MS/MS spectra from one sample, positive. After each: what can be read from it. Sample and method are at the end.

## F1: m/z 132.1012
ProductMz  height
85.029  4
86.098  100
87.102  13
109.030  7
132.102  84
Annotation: C6H14NO2+; most likely C6H13NO2 as [M+H]+. No structure assigned. Class: Carboxylic acids and derivatives. Observed at 408 s.
Assigned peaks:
86.098 C5H12N+ loss of CH2O2
132.102 precursor
Chance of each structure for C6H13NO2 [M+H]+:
0.07 2-(propylamino)propanoic acid, CCCNC(C)C(=O)O
0.07 Leucine, CC(C)CC(N)C(=O)O
0.86 other

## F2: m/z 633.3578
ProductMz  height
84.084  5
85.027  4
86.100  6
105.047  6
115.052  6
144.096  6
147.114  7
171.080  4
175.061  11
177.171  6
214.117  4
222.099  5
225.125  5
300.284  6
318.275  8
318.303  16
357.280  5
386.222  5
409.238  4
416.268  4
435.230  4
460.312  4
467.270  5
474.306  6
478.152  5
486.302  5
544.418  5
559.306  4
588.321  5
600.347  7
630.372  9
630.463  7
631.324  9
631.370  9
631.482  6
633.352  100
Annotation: Unknown. Observed at 408 s.

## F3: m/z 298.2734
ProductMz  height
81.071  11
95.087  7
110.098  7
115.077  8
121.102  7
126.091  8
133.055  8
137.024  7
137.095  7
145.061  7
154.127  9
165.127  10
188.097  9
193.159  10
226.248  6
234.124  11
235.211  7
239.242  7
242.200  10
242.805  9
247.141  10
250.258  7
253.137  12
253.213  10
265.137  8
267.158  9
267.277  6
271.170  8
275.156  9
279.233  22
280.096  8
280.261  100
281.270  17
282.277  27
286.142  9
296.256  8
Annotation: Ion formula C18H36NO2+; adduct and structure open. Observed at 406 s.
Assigned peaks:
95.087 C7H11+
110.098 C7H12N+
115.077 C6H11O2+
121.102 C9H13+
126.091 C7H12NO+
137.095 C9H13O+
253.213 C16H29O2+ loss of C2H7N
280.261 C18H34NO+ loss of H2O

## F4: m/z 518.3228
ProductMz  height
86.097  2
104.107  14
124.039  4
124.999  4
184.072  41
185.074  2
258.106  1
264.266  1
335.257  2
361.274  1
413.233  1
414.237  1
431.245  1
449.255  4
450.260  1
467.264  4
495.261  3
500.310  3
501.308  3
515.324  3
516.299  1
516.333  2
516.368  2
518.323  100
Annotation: Lipid: LPC 18:3 (C26H48NO7P, [M+H]+). Observed at 416 s.
Assigned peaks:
104.107 C5H14NO+
124.039 C6H6NO2+
124.999 C2H6O4P+
184.072 C5H15NO4P+
335.257 C21H35O3+
500.310 C26H47NO6P+ loss of H2O
518.323 precursor

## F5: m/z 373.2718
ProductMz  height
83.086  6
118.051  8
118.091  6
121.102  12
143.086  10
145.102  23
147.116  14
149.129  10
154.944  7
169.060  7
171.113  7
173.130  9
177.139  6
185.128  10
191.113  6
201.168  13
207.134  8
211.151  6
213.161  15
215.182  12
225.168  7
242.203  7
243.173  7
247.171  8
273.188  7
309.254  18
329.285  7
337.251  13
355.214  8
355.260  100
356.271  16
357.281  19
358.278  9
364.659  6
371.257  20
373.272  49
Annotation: Ion formula C24H37O3+; adduct and structure open. Observed at 391 s.
Assigned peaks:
83.086 C6H11+
143.086 C11H11+
145.102 C11H13+
147.116 C11H15+
173.130 C13H17+
213.161 C16H21+
243.173 C17H23O+
247.171 C16H23O2+
309.254 C23H33+ loss of CH2O2 + H2O
329.285 C23H37O+ loss of CO2
337.251 C24H33O+ loss of 2 H2O
355.260 C24H35O2+ loss of H2O
373.272 precursor

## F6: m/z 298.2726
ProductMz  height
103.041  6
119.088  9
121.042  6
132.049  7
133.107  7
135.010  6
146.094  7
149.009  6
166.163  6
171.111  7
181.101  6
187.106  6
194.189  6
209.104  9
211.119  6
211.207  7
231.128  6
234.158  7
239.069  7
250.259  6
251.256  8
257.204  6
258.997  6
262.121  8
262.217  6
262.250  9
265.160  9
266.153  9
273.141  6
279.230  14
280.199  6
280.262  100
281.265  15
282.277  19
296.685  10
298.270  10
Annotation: Ion formula C18H36NO2+; adduct and structure open. Observed at 399 s.
Assigned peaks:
194.189 C13H24N+
211.207 C14H27O+ loss of C4H9NO
262.250 C18H32N+ loss of 2 H2O
280.262 C18H34NO+ loss of H2O
298.270 precursor

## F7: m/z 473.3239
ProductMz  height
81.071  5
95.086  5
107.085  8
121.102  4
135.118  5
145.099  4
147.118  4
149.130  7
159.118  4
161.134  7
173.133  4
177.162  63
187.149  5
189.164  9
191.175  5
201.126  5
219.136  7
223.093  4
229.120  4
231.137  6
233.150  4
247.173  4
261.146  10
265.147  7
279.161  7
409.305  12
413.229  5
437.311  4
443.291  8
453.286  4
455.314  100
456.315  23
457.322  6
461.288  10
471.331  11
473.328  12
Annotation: C29H45O5+; most likely C29H44O5 as [M+H]+. No structure assigned. Observed at 408 s.
Assigned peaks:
81.071 C6H9+
95.086 C7H11+
107.085 C8H11+
121.102 C9H13+
135.118 C10H15+
145.099 C11H13+
149.130 C11H17+
159.118 C12H15+
173.133 C13H17+
177.162 C13H21+
187.149 C14H19+
189.164 C14H21+
201.126 C14H17O+
219.136 C14H19O2+
223.093 C12H15O4+
229.120 C15H17O2+
231.137 C15H19O2+
261.146 C16H21O3+
409.305 C28H41O2+ loss of CH2O2 + H2O
455.314 C29H43O4+ loss of H2O
473.328 precursor

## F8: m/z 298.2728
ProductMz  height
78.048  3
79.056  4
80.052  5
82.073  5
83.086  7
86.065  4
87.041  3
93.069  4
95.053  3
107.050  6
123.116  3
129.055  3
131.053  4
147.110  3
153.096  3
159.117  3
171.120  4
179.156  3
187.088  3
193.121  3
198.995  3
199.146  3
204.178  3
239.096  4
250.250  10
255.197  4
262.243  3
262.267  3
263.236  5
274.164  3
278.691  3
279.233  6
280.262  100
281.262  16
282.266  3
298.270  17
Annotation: C18H36NO2+; most likely C18H35NO2 as [M+H]+. No structure assigned. Observed at 396 s.
Assigned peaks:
83.086 C6H11+
93.069 C7H9+
107.050 C7H7O+
250.250 C17H32N+ loss of CH4O2
263.236 C18H31O+ loss of H2O + NH3
280.262 C18H34NO+ loss of H2O
298.270 precursor

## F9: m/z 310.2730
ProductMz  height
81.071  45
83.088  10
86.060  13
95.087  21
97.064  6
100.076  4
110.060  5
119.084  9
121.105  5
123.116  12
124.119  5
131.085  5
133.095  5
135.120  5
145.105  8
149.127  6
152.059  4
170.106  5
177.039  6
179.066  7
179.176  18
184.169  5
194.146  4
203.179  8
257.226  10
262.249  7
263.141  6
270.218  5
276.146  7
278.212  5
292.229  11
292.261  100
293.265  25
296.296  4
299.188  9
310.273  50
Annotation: Ion formula C19H36NO2+; adduct and structure open. Observed at 403 s.
Assigned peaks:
81.071 C6H9+
86.060 C4H8NO+
95.087 C7H11+
97.064 C6H9O+
100.076 C5H10NO+
110.060 C6H8NO+
119.084 C9H11+
123.116 C9H15+
131.085 C10H11+
184.169 C11H22NO+
257.226 C19H29+ loss of 2 H2O + NH3
262.249 C18H32N+ loss of CH4O2
292.261 C19H34NO+ loss of H2O
310.273 precursor

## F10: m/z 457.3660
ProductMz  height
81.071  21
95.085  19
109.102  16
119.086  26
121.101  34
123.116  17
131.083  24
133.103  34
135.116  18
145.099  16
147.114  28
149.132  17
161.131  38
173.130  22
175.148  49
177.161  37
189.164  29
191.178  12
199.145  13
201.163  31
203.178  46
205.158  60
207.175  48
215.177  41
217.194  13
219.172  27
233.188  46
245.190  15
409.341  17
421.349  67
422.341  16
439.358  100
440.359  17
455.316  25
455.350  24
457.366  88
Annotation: Ion formula C30H49O3+; adduct and structure open. Observed at 395 s.
Assigned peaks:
95.085 C7H11+
109.102 C8H13+
119.086 C9H11+
121.101 C9H13+
123.116 C9H15+
135.116 C10H15+
145.099 C11H13+
149.132 C11H17+
161.131 C12H17+
173.130 C13H17+
175.148 C13H19+
189.164 C14H21+
191.178 C14H23+
201.163 C15H21+
203.178 C15H23+
205.158 C14H21O+
207.175 C14H23O+
215.177 C16H23+
217.194 C16H25+
219.172 C15H23O+
233.188 C16H25O+
245.190 C17H25O+
409.341 C29H45O+ loss of CH4O2
421.349 C30H45O+ loss of 2 H2O
439.358 C30H47O2+ loss of H2O
457.366 precursor

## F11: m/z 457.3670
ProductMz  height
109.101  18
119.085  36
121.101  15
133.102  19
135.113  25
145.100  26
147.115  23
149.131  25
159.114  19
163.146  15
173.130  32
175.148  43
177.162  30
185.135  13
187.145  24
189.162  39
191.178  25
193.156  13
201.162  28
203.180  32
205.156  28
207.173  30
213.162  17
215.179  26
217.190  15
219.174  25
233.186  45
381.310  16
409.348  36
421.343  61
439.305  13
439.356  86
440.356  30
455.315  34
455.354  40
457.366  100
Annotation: C30H49O3+; most likely C30H48O3 as [M+H]+. No structure assigned. Observed at 396 s.
Assigned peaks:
109.101 C8H13+
119.085 C9H11+
121.101 C9H13+
133.102 C10H13+
145.100 C11H13+
147.115 C11H15+
149.131 C11H17+
163.146 C12H19+
173.130 C13H17+
175.148 C13H19+
177.162 C13H21+
187.145 C14H19+
189.162 C14H21+
191.178 C14H23+
193.156 C13H21O+
201.162 C15H21+
203.180 C15H23+
205.156 C14H21O+
207.173 C14H23O+
213.162 C16H21+
215.179 C16H23+
219.174 C15H23O+
233.186 C16H25O+
381.310 C27H41O+ loss of C3H8O2
409.348 C29H45O+ loss of CH4O2
421.343 C30H45O+ loss of 2 H2O
439.356 C30H47O2+ loss of H2O
457.366 precursor

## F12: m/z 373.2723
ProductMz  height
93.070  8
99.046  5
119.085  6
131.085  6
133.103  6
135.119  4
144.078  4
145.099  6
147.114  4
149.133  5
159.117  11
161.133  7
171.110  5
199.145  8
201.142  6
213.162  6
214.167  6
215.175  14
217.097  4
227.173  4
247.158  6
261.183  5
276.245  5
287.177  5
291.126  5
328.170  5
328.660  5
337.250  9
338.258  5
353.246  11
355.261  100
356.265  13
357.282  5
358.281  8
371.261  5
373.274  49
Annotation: Ion formula C24H37O3+; adduct and structure open. Observed at 392 s.
Assigned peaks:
93.070 C7H9+
119.085 C9H11+
131.085 C10H11+
149.133 C11H17+
159.117 C12H15+
161.133 C12H17+
199.145 C15H19+
213.162 C16H21+
261.183 C17H25O2+
337.250 C24H33O+ loss of 2 H2O
355.261 C24H35O2+ loss of H2O
373.274 precursor

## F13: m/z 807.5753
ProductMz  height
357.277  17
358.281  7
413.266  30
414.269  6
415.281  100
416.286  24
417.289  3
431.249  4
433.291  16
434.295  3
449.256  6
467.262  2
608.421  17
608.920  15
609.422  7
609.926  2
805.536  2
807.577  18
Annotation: Ion formula C48H80NaO8+; adduct and structure open. Observed at 413 s.
Assigned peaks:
449.256 C25H37O7+
807.577 precursor

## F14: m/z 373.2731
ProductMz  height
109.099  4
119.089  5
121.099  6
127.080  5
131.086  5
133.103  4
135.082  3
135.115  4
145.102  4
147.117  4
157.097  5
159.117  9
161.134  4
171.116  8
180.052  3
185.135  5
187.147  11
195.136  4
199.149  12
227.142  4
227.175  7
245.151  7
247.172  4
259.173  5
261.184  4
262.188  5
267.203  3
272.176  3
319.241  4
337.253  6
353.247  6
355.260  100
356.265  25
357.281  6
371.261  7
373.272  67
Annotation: Ion formula C24H37O3+; adduct and structure open. Observed at 395 s.
Assigned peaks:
109.099 C8H13+
121.099 C9H13+
131.086 C10H11+
135.115 C10H15+
145.102 C11H13+
147.117 C11H15+
159.117 C12H15+
171.116 C13H15+
187.147 C14H19+
195.136 C12H19O2+
199.149 C15H19+
227.142 C16H19O+
245.151 C16H21O2+
261.184 C17H25O2+
319.241 C24H31+ loss of 3 H2O
337.253 C24H33O+ loss of 2 H2O
355.260 C24H35O2+ loss of H2O
373.272 precursor

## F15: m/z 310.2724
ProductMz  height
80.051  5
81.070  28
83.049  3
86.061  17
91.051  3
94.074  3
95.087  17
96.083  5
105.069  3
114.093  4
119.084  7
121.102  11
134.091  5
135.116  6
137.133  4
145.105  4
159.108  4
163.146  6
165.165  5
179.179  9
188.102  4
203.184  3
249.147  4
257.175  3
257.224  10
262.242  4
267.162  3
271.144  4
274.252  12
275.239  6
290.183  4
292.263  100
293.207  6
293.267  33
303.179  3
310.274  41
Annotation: Ion formula C19H36NO2+; adduct and structure open. Observed at 401 s.
Assigned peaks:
81.070 C6H9+
86.061 C4H8NO+
95.087 C7H11+
119.084 C9H11+
121.102 C9H13+
135.116 C10H15+
163.146 C12H19+
165.165 C12H21+
179.179 C13H23+
257.224 C19H29+ loss of 2 H2O + NH3
274.252 C19H32N+ loss of 2 H2O
292.263 C19H34NO+ loss of H2O
310.274 precursor

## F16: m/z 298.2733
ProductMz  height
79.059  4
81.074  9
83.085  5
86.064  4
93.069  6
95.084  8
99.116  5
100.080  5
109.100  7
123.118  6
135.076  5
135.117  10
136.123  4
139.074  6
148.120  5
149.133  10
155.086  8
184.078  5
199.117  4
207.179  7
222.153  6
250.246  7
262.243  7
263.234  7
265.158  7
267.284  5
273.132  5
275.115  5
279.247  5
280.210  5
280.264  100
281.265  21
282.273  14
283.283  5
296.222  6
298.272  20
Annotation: Ion formula C18H36NO2+; adduct and structure open. Observed at 406 s.
Assigned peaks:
83.085 C6H11+
93.069 C7H9+
95.084 C7H11+
99.116 C7H15+
109.100 C8H13+
123.118 C9H15+
135.117 C10H15+
139.074 C8H11O2+
149.133 C11H17+
263.234 C18H31O+ loss of H2O + NH3
280.264 C18H34NO+ loss of H2O
298.272 precursor

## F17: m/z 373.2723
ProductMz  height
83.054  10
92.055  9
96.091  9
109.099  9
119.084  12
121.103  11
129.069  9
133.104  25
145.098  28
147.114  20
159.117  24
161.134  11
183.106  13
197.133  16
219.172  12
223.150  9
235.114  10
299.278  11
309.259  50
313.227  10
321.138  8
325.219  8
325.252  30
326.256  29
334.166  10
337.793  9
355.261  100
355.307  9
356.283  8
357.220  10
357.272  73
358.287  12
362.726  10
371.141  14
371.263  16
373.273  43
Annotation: Ion formula C24H37O3+; adduct and structure open. Observed at 389 s.
Assigned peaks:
109.099 C8H13+
119.084 C9H11+
129.069 C10H9+
159.117 C12H15+
197.133 C15H17+
219.172 C15H23O+
309.259 C23H33+ loss of CH2O2 + H2O
325.252 C23H33O+ loss of CH4O2
355.261 C24H35O2+ loss of H2O
373.273 precursor

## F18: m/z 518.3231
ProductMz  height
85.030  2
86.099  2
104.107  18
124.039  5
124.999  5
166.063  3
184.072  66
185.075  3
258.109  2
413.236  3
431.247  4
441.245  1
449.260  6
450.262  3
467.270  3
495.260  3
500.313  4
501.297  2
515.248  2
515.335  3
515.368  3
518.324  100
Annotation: Lipid: LPC 18:3 (C26H48NO7P, [M+H]+). Observed at 415 s.
Assigned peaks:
104.107 C5H14NO+
124.039 C6H6NO2+
124.999 C2H6O4P+
184.072 C5H15NO4P+
449.260 C22H42O7P+ loss of C4H7N
500.313 C26H47NO6P+ loss of H2O
518.324 precursor

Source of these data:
Organism or sample type: Mus musculus
Mass spectrometer: maXis
Method: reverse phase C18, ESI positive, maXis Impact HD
Time: 2 months
Material: feces
Antibiotics: none
Extract: ethanol-water (9:1)
Strain: C57Bl/6
Treatment: normal chow diet
Study: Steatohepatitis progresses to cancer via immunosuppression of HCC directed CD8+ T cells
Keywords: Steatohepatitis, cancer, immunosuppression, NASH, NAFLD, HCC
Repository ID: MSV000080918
